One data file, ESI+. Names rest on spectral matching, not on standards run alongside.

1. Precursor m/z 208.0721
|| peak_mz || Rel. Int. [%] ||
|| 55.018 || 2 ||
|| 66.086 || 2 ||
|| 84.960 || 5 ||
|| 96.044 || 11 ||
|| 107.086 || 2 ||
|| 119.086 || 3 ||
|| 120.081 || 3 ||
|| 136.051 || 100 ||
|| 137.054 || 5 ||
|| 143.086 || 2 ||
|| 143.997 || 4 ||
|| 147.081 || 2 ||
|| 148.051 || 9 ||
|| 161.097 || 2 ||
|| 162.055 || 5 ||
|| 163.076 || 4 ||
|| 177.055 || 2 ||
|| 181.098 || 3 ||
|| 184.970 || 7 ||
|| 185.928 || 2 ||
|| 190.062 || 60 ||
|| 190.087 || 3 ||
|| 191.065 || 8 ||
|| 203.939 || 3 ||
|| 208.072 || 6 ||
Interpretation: Main product ions: 190.062 C9H8N3O2+, 136.051 C6H6N3O+, 96.044 C5H6NO+. C9H10N3O3+; most likely C9H9N3O3 as [M+H]+. No structure assigned. Estimated probability 0.96. Observed at 1.4 min.
Possible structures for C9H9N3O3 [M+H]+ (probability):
triazolopropionic acid, O=C(O)CCn1nc2ccccn2c1=O, p=45%
something else, p=55%

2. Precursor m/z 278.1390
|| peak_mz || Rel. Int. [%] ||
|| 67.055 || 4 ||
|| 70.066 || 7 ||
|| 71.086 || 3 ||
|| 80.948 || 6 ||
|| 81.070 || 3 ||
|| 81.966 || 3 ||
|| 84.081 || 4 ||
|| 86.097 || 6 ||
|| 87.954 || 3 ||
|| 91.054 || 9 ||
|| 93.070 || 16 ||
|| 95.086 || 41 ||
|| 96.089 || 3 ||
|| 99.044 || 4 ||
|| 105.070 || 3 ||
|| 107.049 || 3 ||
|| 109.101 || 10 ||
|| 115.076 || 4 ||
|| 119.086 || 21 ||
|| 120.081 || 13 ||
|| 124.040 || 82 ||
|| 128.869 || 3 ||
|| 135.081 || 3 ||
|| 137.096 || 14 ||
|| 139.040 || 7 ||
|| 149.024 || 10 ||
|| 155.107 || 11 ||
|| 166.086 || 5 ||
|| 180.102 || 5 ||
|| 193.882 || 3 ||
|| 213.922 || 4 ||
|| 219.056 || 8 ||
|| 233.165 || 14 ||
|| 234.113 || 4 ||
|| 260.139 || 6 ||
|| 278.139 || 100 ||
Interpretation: Composition C15H20NO4+; not identified further. Estimated probability 0.95. Observed at 2.3 min.

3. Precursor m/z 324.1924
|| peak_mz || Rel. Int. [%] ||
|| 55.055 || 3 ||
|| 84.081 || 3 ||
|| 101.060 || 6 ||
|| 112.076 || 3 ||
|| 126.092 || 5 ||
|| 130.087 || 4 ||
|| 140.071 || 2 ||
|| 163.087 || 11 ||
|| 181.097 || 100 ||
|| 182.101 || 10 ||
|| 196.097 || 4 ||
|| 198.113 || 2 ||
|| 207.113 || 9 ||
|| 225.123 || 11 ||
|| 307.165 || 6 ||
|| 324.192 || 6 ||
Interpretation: Best ion formula, uncertain: C16H26N3O4+. This ion alone may not settle the call. Estimated probability 0.65. Observed at 2.4 min.

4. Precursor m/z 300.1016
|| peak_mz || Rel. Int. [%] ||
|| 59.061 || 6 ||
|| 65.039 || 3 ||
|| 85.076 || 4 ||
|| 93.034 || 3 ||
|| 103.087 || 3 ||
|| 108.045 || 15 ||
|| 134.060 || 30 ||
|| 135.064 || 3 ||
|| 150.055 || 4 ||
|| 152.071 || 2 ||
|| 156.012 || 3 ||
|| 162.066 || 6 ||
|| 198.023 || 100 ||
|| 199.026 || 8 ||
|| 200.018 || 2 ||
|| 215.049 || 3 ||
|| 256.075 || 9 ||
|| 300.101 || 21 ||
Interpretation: Fragment formulas: 256.075 C10H14N3O3S+, 198.023 C8H8NO3S+, 134.060 C8H8NO+, 108.045 C6H6NO+. C12H18N3O4S+; most likely C12H17N3O4S as [M+H]+. No structure assigned. Likely class: Benzene and substituted derivatives. Estimated probability 0.91. Observed at 2.0 min.

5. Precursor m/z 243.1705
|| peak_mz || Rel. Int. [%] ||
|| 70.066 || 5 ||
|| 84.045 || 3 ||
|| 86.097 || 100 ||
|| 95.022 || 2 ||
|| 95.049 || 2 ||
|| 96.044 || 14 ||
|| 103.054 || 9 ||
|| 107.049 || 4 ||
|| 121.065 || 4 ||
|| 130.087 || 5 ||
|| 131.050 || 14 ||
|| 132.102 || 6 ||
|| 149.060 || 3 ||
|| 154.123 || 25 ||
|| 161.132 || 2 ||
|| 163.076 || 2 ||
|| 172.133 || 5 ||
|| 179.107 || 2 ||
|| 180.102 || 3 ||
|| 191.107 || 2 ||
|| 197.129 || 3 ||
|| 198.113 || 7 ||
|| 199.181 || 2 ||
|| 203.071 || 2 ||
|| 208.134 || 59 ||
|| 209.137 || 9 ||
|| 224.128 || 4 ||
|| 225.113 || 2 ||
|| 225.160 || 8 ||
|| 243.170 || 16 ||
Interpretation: Assigned ions: 208.134 C12H18NO2+, 86.097 C5H12N+. Composition C12H23N2O3+; not identified further. Estimated probability 0.91. Observed at 2.4 min.

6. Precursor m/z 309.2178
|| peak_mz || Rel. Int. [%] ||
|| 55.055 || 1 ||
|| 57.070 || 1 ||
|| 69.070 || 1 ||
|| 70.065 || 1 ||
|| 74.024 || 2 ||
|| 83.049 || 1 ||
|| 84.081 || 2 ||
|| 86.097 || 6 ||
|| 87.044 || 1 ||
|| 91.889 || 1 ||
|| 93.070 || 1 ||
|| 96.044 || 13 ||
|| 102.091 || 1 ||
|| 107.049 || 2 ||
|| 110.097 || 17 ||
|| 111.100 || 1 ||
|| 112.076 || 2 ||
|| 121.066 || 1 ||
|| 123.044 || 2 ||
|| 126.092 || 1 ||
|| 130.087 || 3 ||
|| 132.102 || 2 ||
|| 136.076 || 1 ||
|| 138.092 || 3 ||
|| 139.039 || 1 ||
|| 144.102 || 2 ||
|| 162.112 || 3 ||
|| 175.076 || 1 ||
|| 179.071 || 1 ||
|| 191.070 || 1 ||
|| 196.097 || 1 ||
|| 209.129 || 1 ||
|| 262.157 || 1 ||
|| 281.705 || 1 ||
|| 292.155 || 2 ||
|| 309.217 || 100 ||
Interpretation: Composition C17H29N2O3+; not identified further. Estimated probability 0.92. Observed at 2.6 min.

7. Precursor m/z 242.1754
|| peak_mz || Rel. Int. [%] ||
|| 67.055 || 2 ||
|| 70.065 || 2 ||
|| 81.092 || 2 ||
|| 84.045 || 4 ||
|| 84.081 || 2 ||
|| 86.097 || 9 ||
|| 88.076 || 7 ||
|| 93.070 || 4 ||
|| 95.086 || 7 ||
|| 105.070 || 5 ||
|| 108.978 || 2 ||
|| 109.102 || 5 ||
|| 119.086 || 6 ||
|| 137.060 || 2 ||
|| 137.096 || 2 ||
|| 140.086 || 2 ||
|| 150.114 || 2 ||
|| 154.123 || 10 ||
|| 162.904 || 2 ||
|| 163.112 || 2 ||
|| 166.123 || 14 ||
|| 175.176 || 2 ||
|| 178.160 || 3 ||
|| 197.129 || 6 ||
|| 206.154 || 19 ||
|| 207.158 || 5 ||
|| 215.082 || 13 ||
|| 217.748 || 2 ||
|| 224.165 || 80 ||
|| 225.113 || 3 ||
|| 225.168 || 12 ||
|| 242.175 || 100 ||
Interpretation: C13H24NO3+; most likely C13H23NO3 as [M+H]+. No structure assigned. Estimated probability 0.84. Observed at 2.2 min.

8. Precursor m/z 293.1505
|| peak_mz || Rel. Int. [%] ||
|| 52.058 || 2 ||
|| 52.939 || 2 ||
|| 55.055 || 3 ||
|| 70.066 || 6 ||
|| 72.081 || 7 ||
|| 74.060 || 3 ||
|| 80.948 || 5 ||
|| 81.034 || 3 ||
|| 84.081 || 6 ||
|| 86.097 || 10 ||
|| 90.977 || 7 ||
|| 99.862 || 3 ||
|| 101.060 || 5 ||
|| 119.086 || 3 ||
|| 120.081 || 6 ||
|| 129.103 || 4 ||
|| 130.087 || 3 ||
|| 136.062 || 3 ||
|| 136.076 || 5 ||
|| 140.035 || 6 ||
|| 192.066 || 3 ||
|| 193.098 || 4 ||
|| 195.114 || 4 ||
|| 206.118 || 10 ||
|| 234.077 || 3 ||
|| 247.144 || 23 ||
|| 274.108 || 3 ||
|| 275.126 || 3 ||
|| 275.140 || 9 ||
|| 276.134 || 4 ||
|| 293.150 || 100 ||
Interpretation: Composition C15H21N2O4+; not identified further. Likely class: Carboxylic acids and derivatives. Estimated probability 0.99. Observed at 2.2 min.

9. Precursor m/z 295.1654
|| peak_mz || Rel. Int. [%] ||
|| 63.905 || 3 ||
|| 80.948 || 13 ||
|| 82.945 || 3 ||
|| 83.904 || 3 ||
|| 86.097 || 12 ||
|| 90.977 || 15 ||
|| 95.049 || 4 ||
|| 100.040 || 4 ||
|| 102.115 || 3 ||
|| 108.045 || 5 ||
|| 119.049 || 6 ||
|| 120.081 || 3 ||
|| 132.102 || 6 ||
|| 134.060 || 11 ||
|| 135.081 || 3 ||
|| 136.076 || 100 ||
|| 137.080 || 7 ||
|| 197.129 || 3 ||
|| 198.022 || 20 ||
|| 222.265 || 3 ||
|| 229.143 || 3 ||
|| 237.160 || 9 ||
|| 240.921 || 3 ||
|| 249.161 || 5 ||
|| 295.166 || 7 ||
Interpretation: Characteristic ions: 136.076 tyrosine immonium, 86.097 leucine/isoleucine immonium. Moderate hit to H-Tyr-Ile-OH, CCC(C)C(NC(=O)C(N)Cc1ccc(O)cc1)C(=O)O; C15H22N2O4 as [M+H]+. The formula is firmer than the structure. The spectrum does not separate it from H-Tyr-Leu-OH (CC(C)CC(NC(=O)C(N)Cc1ccc(O)cc1)C(=O)O). (Organic acids and derivatives > Carboxylic acids and derivatives). Observed at 1.5 min.

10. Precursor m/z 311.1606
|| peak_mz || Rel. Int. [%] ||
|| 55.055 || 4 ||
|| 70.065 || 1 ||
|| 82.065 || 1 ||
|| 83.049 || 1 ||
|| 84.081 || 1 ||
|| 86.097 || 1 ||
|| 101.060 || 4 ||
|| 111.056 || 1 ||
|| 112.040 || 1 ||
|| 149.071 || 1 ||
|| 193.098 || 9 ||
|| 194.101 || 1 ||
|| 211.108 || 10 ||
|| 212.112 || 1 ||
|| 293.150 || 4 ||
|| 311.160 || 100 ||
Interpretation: Peaks explained: 211.108 C10H15N2O3+, 193.098 C10H13N2O2+. Best ion formula, uncertain: C15H23N2O5+. Estimated probability 0.68. Observed at 2.4 min.
Possible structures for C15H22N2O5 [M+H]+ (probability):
5-[[3-(4-carboxybutoxy)-2-pyridinyl]amino]pentanoic acid, O=C(O)CCCCNc1ncccc1OCCCCC(=O)O, p=31%
O=C(O)CCCCN(CCCCC(=O)O)c1ncccc1O (in silico), p=3%
something else, p=66%

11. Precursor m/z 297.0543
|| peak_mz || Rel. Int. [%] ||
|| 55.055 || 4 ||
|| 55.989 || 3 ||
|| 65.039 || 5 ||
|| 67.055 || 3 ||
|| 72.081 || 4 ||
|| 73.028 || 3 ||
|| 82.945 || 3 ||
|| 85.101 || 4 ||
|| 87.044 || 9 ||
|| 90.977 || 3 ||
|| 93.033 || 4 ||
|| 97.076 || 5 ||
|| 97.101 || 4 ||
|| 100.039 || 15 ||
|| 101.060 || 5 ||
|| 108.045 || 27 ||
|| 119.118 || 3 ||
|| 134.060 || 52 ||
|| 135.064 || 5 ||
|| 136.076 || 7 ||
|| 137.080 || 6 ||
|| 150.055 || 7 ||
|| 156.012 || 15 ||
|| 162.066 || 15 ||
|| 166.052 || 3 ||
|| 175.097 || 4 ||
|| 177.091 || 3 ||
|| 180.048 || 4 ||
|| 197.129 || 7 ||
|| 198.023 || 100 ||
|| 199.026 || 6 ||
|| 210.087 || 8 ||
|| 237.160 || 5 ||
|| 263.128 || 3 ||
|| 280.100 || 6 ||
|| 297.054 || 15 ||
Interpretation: C12H13N2O5S+; most likely C12H12N2O5S as [M+H]+. No structure assigned. Likely class: Benzene and substituted derivatives. Estimated probability 0.94. Observed at 1.5 min.

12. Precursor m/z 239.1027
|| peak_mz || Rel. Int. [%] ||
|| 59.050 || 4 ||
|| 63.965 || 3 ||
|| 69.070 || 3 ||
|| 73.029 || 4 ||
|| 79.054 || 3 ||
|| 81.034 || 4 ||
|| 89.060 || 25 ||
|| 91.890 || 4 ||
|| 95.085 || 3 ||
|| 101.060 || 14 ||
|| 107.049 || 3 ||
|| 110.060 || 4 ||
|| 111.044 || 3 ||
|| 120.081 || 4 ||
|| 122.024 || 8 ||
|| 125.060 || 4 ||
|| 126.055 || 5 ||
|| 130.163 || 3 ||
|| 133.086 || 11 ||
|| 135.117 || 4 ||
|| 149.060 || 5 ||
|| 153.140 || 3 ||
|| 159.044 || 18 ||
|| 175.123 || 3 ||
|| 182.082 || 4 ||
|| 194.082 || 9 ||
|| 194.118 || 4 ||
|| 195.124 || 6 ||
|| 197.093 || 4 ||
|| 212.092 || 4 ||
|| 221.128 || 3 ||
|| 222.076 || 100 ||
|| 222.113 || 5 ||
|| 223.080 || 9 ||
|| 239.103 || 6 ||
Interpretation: Peaks explained: 222.076 C11H12NO4+, 89.060 C4H9O2+. Composition C11H15N2O4+; not identified further. Estimated probability 0.97. Observed at 2.4 min.

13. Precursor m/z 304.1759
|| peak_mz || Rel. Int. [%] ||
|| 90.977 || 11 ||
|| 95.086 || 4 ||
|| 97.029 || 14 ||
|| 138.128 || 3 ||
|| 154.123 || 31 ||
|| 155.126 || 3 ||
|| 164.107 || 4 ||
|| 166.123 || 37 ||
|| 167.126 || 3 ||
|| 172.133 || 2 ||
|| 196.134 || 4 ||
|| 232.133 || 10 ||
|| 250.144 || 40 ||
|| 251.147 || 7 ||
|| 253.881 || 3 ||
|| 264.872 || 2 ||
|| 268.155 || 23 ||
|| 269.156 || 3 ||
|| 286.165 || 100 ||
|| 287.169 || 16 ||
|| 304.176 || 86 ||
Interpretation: Fragment formulas: 286.165 C14H24NO5+, 250.144 C14H20NO3+, 166.123 C10H16NO+. C14H26NO6+; most likely C14H25NO6 as [M+H]+. No structure assigned. Estimated probability 1.00. Observed at 1.4 min.
Possible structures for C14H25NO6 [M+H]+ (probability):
O=C(O)CC1(CNCC2(O)OCC(O)C2O)CCCCC1 (in silico), p=14%
CC(C)CC1CC(=O)N(CC2(O)OCC(O)C(O)C2O)C1, p=3%
something else, p=83%

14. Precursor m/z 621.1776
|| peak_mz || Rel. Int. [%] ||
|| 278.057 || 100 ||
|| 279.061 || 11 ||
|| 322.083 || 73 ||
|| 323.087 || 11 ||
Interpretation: No annotation. Observed at 1.8 min.

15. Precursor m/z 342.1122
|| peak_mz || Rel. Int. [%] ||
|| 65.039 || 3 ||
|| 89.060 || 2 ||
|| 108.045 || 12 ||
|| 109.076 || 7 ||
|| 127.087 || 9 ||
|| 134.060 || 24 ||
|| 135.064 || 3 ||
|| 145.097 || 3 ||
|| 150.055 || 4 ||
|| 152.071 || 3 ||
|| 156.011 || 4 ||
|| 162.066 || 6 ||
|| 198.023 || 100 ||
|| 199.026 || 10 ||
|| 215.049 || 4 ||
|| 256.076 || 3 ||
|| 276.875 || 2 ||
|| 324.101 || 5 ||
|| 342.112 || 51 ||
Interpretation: Peaks explained: 198.023 C8H8NO3S+, 134.060 C8H8NO+, 108.045 C6H6NO+. C14H20N3O5S+; most likely C14H19N3O5S as [M+H]+. No structure assigned. Estimated probability 0.85. Observed at 1.7 min.

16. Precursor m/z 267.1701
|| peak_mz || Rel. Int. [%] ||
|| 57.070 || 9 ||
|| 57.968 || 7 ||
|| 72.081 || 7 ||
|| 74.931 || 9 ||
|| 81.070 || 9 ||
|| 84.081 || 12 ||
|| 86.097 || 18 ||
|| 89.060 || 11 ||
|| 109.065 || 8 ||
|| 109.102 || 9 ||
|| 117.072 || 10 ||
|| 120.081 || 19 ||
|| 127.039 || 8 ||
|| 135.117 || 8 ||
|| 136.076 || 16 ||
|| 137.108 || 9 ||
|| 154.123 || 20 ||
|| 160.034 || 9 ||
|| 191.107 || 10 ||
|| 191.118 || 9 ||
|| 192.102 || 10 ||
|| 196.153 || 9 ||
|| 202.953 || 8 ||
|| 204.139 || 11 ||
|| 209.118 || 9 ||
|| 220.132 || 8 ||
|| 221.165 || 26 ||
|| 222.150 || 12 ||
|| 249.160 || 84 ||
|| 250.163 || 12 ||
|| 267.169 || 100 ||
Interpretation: No annotation. Observed at 2.4 min.

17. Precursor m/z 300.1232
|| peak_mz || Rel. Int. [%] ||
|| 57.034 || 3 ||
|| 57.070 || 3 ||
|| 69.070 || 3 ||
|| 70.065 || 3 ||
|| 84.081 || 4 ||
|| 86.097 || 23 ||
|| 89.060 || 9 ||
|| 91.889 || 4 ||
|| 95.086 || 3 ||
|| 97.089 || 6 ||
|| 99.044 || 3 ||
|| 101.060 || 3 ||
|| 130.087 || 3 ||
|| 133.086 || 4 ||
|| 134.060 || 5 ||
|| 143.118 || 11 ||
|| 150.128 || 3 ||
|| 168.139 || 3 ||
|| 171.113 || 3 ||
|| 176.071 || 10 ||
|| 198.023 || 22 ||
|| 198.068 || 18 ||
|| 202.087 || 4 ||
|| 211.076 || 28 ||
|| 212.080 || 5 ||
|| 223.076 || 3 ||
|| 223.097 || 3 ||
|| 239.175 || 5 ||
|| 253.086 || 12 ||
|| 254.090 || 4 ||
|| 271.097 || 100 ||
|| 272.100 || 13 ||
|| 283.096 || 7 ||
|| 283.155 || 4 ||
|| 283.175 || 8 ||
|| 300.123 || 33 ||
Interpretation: Best ion formula, uncertain: C17H18NO4+. Estimated probability 0.89. Observed at 2.7 min.

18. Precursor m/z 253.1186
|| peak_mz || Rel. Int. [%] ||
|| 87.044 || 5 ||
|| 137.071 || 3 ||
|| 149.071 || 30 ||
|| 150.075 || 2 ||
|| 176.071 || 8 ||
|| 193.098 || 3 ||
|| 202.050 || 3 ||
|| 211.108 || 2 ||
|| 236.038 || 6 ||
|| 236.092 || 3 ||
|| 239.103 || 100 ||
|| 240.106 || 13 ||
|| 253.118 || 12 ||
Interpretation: Main product ions: 239.103 C11H15N2O4+, 176.071 C10H10NO2+, 149.071 C8H9N2O+. C12H17N2O4+; most likely C12H16N2O4 as [M+H]+. No structure assigned. Estimated probability 0.91. Observed at 2.7 min.

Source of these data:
Species: Homo sapiens
Instrument: Q Exactive
Preparation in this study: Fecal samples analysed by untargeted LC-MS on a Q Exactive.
Clinical group: inflammatory bowel disease
Material: feces
Study: IBD Stool Samples Metabolomics
Keywords: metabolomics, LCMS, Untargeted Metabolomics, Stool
